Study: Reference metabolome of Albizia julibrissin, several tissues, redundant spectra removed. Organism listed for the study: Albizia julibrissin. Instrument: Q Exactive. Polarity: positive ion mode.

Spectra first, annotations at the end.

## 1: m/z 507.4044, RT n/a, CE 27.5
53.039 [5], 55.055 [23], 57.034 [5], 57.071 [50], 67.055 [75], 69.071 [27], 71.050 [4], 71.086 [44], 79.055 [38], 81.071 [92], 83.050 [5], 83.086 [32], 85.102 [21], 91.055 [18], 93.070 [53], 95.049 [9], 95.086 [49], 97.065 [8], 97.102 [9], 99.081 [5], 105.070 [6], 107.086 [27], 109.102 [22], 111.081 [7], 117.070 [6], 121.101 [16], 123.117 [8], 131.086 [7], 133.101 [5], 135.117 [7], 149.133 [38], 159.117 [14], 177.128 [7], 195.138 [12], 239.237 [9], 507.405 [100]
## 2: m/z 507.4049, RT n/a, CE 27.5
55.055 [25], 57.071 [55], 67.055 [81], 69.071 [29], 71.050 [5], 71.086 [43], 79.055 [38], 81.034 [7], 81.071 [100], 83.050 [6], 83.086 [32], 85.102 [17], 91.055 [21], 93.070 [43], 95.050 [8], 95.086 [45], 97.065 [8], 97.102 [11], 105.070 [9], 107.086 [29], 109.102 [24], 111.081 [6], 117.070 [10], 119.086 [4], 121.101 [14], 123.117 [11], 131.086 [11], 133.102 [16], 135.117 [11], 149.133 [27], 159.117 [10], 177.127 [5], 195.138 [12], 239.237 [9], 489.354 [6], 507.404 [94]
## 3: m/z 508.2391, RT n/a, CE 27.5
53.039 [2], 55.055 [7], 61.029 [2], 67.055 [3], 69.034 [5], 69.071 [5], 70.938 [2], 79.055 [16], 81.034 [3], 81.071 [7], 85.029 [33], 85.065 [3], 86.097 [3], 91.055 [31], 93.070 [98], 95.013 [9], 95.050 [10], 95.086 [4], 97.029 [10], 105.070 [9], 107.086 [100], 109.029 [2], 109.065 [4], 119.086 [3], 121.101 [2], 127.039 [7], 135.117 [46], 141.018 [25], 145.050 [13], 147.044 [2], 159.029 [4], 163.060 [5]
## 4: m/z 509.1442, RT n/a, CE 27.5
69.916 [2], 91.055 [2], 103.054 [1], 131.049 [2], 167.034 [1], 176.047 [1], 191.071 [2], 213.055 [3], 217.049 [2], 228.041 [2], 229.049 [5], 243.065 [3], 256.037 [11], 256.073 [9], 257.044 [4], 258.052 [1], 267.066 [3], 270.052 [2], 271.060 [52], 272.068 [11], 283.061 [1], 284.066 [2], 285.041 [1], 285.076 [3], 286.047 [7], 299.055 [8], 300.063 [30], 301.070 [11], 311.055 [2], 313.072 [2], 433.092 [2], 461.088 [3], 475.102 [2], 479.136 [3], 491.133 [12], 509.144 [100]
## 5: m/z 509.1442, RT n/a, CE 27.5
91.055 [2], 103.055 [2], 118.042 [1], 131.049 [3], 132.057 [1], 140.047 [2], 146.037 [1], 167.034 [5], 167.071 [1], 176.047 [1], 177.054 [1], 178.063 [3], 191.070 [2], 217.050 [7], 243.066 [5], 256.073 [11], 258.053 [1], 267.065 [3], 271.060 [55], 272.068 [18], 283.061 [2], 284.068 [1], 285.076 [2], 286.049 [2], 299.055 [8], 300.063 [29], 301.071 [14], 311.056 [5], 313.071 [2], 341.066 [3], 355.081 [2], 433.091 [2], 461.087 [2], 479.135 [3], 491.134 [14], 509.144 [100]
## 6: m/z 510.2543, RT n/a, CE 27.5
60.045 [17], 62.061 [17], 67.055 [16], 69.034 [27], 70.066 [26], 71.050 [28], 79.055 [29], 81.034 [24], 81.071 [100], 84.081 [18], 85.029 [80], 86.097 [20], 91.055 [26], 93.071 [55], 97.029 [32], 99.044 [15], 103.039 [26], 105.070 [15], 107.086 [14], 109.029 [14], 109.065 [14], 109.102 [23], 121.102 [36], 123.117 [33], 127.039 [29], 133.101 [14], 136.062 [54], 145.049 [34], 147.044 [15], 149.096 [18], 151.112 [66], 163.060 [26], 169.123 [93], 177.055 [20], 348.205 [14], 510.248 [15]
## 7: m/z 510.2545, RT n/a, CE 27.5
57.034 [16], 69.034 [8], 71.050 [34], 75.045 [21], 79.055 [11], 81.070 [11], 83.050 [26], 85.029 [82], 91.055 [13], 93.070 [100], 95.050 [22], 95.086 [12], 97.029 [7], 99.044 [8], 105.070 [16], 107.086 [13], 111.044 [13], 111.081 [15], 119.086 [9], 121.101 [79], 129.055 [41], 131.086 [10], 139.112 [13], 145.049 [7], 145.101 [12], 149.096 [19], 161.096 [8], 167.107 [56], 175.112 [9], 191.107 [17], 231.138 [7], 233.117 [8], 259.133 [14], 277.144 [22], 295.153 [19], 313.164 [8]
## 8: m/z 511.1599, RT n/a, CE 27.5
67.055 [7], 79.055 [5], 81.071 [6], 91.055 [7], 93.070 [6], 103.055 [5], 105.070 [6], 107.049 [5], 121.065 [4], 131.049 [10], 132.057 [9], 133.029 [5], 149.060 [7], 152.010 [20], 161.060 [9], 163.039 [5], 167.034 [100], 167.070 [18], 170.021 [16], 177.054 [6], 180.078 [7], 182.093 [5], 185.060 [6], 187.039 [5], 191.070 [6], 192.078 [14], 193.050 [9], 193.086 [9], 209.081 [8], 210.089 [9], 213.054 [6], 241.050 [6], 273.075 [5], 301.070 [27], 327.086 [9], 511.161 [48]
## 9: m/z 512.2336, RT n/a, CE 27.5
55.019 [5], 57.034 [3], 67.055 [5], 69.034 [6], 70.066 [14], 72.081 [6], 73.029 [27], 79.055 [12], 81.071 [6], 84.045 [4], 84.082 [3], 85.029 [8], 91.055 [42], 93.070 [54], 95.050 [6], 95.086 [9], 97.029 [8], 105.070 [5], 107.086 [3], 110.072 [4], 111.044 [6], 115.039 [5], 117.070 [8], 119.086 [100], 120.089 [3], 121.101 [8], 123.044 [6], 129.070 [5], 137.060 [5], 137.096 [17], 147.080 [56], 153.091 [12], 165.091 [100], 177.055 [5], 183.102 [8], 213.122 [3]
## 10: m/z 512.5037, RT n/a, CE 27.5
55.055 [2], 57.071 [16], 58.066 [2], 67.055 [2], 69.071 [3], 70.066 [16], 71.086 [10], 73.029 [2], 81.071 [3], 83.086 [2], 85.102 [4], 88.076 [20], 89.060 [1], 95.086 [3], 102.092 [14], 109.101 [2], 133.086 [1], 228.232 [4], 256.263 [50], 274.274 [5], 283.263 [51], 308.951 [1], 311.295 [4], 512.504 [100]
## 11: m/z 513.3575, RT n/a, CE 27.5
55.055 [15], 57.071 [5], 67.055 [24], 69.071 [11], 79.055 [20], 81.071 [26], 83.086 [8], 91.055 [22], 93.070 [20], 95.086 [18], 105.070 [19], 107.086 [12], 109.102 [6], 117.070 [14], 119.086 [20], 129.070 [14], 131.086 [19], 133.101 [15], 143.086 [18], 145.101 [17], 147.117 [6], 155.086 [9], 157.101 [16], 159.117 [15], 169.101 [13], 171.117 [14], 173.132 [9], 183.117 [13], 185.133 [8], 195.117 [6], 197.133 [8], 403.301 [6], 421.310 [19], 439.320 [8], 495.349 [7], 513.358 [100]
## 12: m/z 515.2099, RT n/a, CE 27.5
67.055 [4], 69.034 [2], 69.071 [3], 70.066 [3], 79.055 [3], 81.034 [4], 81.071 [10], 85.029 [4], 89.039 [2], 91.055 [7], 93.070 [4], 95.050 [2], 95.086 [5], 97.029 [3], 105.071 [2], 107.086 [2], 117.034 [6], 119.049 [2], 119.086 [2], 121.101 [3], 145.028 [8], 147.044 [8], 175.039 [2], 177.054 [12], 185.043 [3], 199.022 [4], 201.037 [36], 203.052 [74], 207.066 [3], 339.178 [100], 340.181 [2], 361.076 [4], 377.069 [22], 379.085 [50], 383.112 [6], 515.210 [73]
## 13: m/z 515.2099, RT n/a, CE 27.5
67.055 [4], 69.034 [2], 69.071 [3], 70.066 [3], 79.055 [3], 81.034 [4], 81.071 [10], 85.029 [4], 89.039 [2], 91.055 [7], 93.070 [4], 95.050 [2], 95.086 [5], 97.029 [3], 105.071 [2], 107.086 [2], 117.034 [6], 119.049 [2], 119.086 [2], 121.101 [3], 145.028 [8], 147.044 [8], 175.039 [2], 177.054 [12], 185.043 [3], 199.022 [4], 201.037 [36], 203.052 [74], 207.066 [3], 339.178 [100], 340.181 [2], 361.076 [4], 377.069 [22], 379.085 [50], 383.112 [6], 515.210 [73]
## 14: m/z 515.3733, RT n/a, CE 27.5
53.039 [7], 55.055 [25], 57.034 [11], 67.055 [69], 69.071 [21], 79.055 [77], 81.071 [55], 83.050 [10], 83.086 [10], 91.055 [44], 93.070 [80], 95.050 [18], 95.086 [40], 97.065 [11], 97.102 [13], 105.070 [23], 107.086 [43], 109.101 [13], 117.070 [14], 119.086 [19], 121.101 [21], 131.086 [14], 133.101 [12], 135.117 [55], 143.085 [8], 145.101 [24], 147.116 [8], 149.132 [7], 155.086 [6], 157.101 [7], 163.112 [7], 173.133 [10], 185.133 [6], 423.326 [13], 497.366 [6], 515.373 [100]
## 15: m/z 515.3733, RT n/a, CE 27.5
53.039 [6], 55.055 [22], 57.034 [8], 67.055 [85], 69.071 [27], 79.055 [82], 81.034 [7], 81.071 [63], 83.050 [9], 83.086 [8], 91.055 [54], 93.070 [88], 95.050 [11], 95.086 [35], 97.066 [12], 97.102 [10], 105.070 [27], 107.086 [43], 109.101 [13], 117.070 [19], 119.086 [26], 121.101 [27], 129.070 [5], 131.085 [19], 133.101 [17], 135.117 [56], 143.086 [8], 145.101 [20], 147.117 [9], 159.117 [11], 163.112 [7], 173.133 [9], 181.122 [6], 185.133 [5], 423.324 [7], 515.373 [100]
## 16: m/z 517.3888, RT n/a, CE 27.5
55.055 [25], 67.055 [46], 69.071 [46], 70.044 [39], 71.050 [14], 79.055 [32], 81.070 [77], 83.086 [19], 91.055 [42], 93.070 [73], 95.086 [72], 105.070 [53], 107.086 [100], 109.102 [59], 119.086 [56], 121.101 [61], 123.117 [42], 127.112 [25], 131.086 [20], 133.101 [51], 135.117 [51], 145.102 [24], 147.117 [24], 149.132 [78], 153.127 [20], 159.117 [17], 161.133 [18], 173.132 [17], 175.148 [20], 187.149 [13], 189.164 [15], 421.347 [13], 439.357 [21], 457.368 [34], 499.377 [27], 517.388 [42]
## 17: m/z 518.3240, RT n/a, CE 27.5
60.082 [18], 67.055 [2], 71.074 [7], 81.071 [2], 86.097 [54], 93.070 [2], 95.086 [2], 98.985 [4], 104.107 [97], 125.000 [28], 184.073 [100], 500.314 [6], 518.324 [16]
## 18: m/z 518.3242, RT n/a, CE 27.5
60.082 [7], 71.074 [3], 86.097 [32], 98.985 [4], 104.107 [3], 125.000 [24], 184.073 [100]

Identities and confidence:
1 (507.4044): Ion formula probably C31H55O5+.
Annotated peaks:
507.405: precursor
239.237: C16H31O+
195.138: C12H19O2+
177.128: C12H17O+
159.117: C12H15+
149.133: C11H17+
135.117: C10H15+
133.101: C10H13+
131.086: C10H11+
123.117: C9H15+
121.101: C9H13+
117.070: C9H9+
111.081: C7H11O+
109.102: C8H13+
107.086: C8H11+
105.070: C8H9+
99.081: C6H11O+
97.102: C7H13+
97.065: C6H9O+
95.086: C7H11+
95.049: C6H7O+
93.070: C7H9+
91.055: C7H7+
85.102: C6H13+
83.086: C6H11+
83.050: C5H7O+
81.071: C6H9+
79.055: C6H7+
71.086: C5H11+
71.050: C4H7O+
69.071: C5H9+
67.055: C5H7+
57.071: C4H9+
57.034: C3H5O+
55.055: C4H7+
53.039: C4H5+
2 (507.4049): Ion formula probably C31H55O5+.
Annotated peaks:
507.404: precursor
239.237: C16H31O+
195.138: C12H19O2+
177.127: C12H17O+
159.117: C12H15+
149.133: C11H17+
135.117: C10H15+
133.102: C10H13+
131.086: C10H11+
123.117: C9H15+
121.101: C9H13+
119.086: C9H11+
117.070: C9H9+
111.081: C7H11O+
109.102: C8H13+
107.086: C8H11+
105.070: C8H9+
97.102: C7H13+
97.065: C6H9O+
95.086: C7H11+
95.050: C6H7O+
93.070: C7H9+
91.055: C7H7+
85.102: C6H13+
83.086: C6H11+
83.050: C5H7O+
81.071: C6H9+
81.034: C5H5O+
79.055: C6H7+
71.086: C5H11+
71.050: C4H7O+
69.071: C5H9+
67.055: C5H7+
57.071: C4H9+
55.055: C4H7+
3 (508.2391): Likely formula C22H34O12 ([M+NH4]+, ion C22H38NO12+). Estimated probability 0.93.
Annotated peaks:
163.060: C6H11O5+
145.050: C6H9O4+
141.018: C6H5O4+
135.117: C10H15+
127.039: C6H7O3+
107.086: C8H11+
105.070: C8H9+
97.029: C5H5O2+
95.050: C6H7O+
95.013: C5H3O2+
93.070: C7H9+
91.055: C7H7+
85.029: C4H5O2+
81.071: C6H9+
79.055: C6H7+
69.071: C5H9+
69.034: C4H5O+
55.055: C4H7+
4 (509.1442): Composition C27H25O10+; not identified further. Estimated probability 1.00.
Annotated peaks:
509.144: precursor
491.133: C27H23O9+ (H2O lost)
461.088: C25H17O9+ (C2H8O lost)
433.092: C24H17O8+ (C3H8O2 lost)
301.070: C16H13O6+
300.063: C16H12O6+•
299.055: C16H11O6+
286.047: C15H10O6+•
285.076: C16H13O5+
272.068: C15H12O5+•
271.060: C15H11O5+
267.066: C16H11O4+
257.044: C14H9O5+
256.073: C15H12O4+•
256.037: C14H8O5+•
243.065: C14H11O4+
229.049: C13H9O4+
217.049: C12H9O4+
213.055: C13H9O3+
5 (509.1442): Composition C27H25O10+; not identified further. Estimated probability 1.00.
Annotated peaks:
509.144: precursor
491.134: C27H23O9+ (H2O lost)
479.135: C26H23O9+ (CH2O lost)
341.066: C18H13O7+
311.056: C17H11O6+
301.071: C16H13O6+
300.063: C16H12O6+•
299.055: C16H11O6+
272.068: C15H12O5+•
271.060: C15H11O5+
267.065: C16H11O4+
256.073: C15H12O4+•
243.066: C14H11O4+
217.050: C12H9O4+
191.070: C11H11O3+
167.034: C8H7O4+
131.049: C9H7O+
103.055: C8H7+
6 (510.2543): Composition C22H40NO12+; not identified further. Estimated probability 0.99.
Annotated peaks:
177.055: C10H9O3+
169.123: C10H17O2+
163.060: C6H11O5+
151.112: C10H15O+
149.096: C10H13O+
147.044: C9H7O2+
145.049: C6H9O4+
133.101: C10H13+
127.039: C6H7O3+
123.117: C9H15+
121.102: C9H13+
109.102: C8H13+
109.065: C7H9O+
109.029: C6H5O2+
107.086: C8H11+
105.070: C8H9+
103.039: C4H7O3+
99.044: C5H7O2+
97.029: C5H5O2+
93.071: C7H9+
91.055: C7H7+
85.029: C4H5O2+
81.071: C6H9+
81.034: C5H5O+
79.055: C6H7+
71.050: C4H7O+
69.034: C4H5O+
67.055: C5H7+
7 (510.2545): Likely formula C22H36O12 ([M+NH4]+, ion C22H40NO12+).
Annotated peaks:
313.164: C16H25O6+
277.144: C16H21O4+
259.133: C16H19O3+
233.117: C14H17O3+
231.138: C15H19O2+
191.107: C12H15O2+
175.112: C12H15O+
167.107: C10H15O2+
161.096: C11H13O+
149.096: C10H13O+
145.101: C11H13+
145.049: C6H9O4+
139.112: C9H15O+
131.086: C10H11+
129.055: C6H9O3+
121.101: C9H13+
119.086: C9H11+
111.081: C7H11O+
111.044: C6H7O2+
107.086: C8H11+
105.070: C8H9+
99.044: C5H7O2+
97.029: C5H5O2+
95.086: C7H11+
95.050: C6H7O+
93.070: C7H9+
91.055: C7H7+
85.029: C4H5O2+
83.050: C5H7O+
81.070: C6H9+
79.055: C6H7+
75.045: C3H7O2+
71.050: C4H7O+
69.034: C4H5O+
57.034: C3H5O+
8 (511.1599): Ion formula probably C27H27O10+. Estimated probability 0.66.
Annotated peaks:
511.161: precursor
327.086: C18H15O6+
301.070: C16H13O6+
273.075: C15H13O5+
241.050: C14H9O4+
213.054: C13H9O3+
209.081: C11H13O4+
193.086: C11H13O3+
193.050: C10H9O4+
192.078: C11H12O3+•
191.070: C11H11O3+
187.039: C11H7O3+
185.060: C12H9O2+
177.054: C10H9O3+
170.021: C7H6O5+•
167.070: C9H11O3+
167.034: C8H7O4+
163.039: C9H7O3+
161.060: C10H9O2+
152.010: C7H4O4+•
149.060: C9H9O2+
133.029: C8H5O2+
131.049: C9H7O+
121.065: C8H9O+
107.049: C7H7O+
105.070: C8H9+
103.055: C8H7+
93.070: C7H9+
91.055: C7H7+
81.071: C6H9+
79.055: C6H7+
67.055: C5H7+
9 (512.2336): Likely formula C21H34O13 ([M+NH4]+, ion C21H38NO13+).
Annotated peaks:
183.102: C10H15O3+
177.055: C10H9O3+
165.091: C10H13O2+
153.091: C9H13O2+
147.080: C10H11O+
137.096: C9H13O+
137.060: C8H9O2+
129.070: C10H9+
123.044: C7H7O2+
121.101: C9H13+
119.086: C9H11+
117.070: C9H9+
115.039: C5H7O3+
111.044: C6H7O2+
105.070: C8H9+
97.029: C5H5O2+
95.086: C7H11+
95.050: C6H7O+
93.070: C7H9+
91.055: C7H7+
85.029: C4H5O2+
81.071: C6H9+
79.055: C6H7+
73.029: C3H5O2+
69.034: C4H5O+
67.055: C5H7+
55.019: C3H3O+
10 (512.5037): Composition C32H66NO3+; not identified further. Likely class: Fatty Acyls.
Annotated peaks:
512.504: precursor
311.295: C20H39O2+
283.263: C18H35O2+
274.274: C16H36NO2+
256.263: C16H34NO+
228.232: C14H30NO+
95.086: C7H11+
85.102: C6H13+
83.086: C6H11+
81.071: C6H9+
73.029: C3H5O2+
71.086: C5H11+
69.071: C5H9+
57.071: C4H9+
55.055: C4H7+
11 (513.3575): Composition C32H49O5+; not identified further. Estimated probability 0.99.
Annotated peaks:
513.358: precursor
421.310: C29H41O2+ (C3H8O3 lost)
403.301: C29H39O+
197.133: C15H17+
195.117: C15H15+
185.133: C14H17+
183.117: C14H15+
173.132: C13H17+
171.117: C13H15+
169.101: C13H13+
159.117: C12H15+
157.101: C12H13+
155.086: C12H11+
147.117: C11H15+
145.101: C11H13+
143.086: C11H11+
133.101: C10H13+
131.086: C10H11+
129.070: C10H9+
119.086: C9H11+
117.070: C9H9+
109.102: C8H13+
107.086: C8H11+
105.070: C8H9+
95.086: C7H11+
93.070: C7H9+
91.055: C7H7+
83.086: C6H11+
81.071: C6H9+
79.055: C6H7+
69.071: C5H9+
67.055: C5H7+
57.071: C4H9+
55.055: C4H7+
12 (515.2099): Likely formula C22H36O12 ([M+Na]+, ion C22H36NaO12+). Estimated probability 0.96.
Annotated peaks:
515.210: precursor
379.085: C12H20NaO12+
377.069: C12H18NaO12+
361.076: C14H17O11+
339.178: C16H28NaO6+
203.052: C6H12NaO6+
201.037: C6H10NaO6+
199.022: C6H8NaO6+
177.054: C10H9O3+
147.044: C9H7O2+
145.028: C9H5O2+
117.034: C8H5O+
95.086: C7H11+
91.055: C7H7+
85.029: C4H5O2+
81.071: C6H9+
81.034: C5H5O+
67.055: C5H7+
13 (515.2099): Likely formula C22H36O12 ([M+Na]+, ion C22H36NaO12+). Estimated probability 0.96.
Annotated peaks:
515.210: precursor
379.085: C12H20NaO12+
377.069: C12H18NaO12+
361.076: C14H17O11+
339.178: C16H28NaO6+
203.052: C6H12NaO6+
201.037: C6H10NaO6+
199.022: C6H8NaO6+
177.054: C10H9O3+
147.044: C9H7O2+
145.028: C9H5O2+
117.034: C8H5O+
95.086: C7H11+
91.055: C7H7+
85.029: C4H5O2+
81.071: C6H9+
81.034: C5H5O+
67.055: C5H7+
14 (515.3733): Composition C32H51O5+; not identified further.
Annotated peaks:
515.373: precursor
423.326: C29H43O2+ (C3H8O3 lost)
185.133: C14H17+
173.133: C13H17+
163.112: C11H15O+
157.101: C12H13+
155.086: C12H11+
149.132: C11H17+
147.116: C11H15+
145.101: C11H13+
143.085: C11H11+
135.117: C10H15+
133.101: C10H13+
131.086: C10H11+
121.101: C9H13+
119.086: C9H11+
117.070: C9H9+
109.101: C8H13+
107.086: C8H11+
105.070: C8H9+
97.102: C7H13+
97.065: C6H9O+
95.086: C7H11+
95.050: C6H7O+
93.070: C7H9+
91.055: C7H7+
83.086: C6H11+
83.050: C5H7O+
81.071: C6H9+
79.055: C6H7+
69.071: C5H9+
67.055: C5H7+
57.034: C3H5O+
55.055: C4H7+
53.039: C4H5+
15 (515.3733): Composition C32H51O5+; not identified further. Estimated probability 0.99.
Annotated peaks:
515.373: precursor
185.133: C14H17+
181.122: C11H17O2+
173.133: C13H17+
163.112: C11H15O+
159.117: C12H15+
147.117: C11H15+
145.101: C11H13+
143.086: C11H11+
135.117: C10H15+
133.101: C10H13+
131.085: C10H11+
129.070: C10H9+
121.101: C9H13+
119.086: C9H11+
117.070: C9H9+
109.101: C8H13+
107.086: C8H11+
105.070: C8H9+
97.102: C7H13+
97.066: C6H9O+
95.086: C7H11+
95.050: C6H7O+
93.070: C7H9+
91.055: C7H7+
83.086: C6H11+
83.050: C5H7O+
81.071: C6H9+
81.034: C5H5O+
79.055: C6H7+
69.071: C5H9+
67.055: C5H7+
57.034: C3H5O+
55.055: C4H7+
53.039: C4H5+
16 (517.3888): Composition C32H53O5+; not identified further. Estimated probability 0.98.
Annotated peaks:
517.388: precursor
457.368: C30H49O3+ (C2H4O2 lost)
439.357: C30H47O2+ (C2H6O3 lost)
421.347: C30H45O+ (C2H8O4 lost)
189.164: C14H21+
187.149: C14H19+
175.148: C13H19+
173.132: C13H17+
161.133: C12H17+
159.117: C12H15+
153.127: C10H17O+
149.132: C11H17+
147.117: C11H15+
145.102: C11H13+
135.117: C10H15+
133.101: C10H13+
131.086: C10H11+
127.112: C8H15O+
123.117: C9H15+
121.101: C9H13+
119.086: C9H11+
109.102: C8H13+
107.086: C8H11+
105.070: C8H9+
95.086: C7H11+
93.070: C7H9+
91.055: C7H7+
83.086: C6H11+
81.070: C6H9+
79.055: C6H7+
69.071: C5H9+
67.055: C5H7+
55.055: C4H7+
17 (518.3240): Lipid: LPC 18:3 (C26H48NO7P, [M+H]+).
Annotated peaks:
518.324: precursor
500.314: C26H47NO6P+ (H2O lost)
184.073: C5H15NO4P+
125.000: C2H6O4P+
104.107: C5H14NO+
98.985: H4O4P+
86.097: C5H12N+
60.082: C3H10N+
18 (518.3242): Level 3: LPC 18:3 | C26H48NO7P | [M+H]+.
Annotated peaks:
184.073: C5H15NO4P+
125.000: C2H6O4P+
86.097: C5H12N+
60.082: C3H10N+
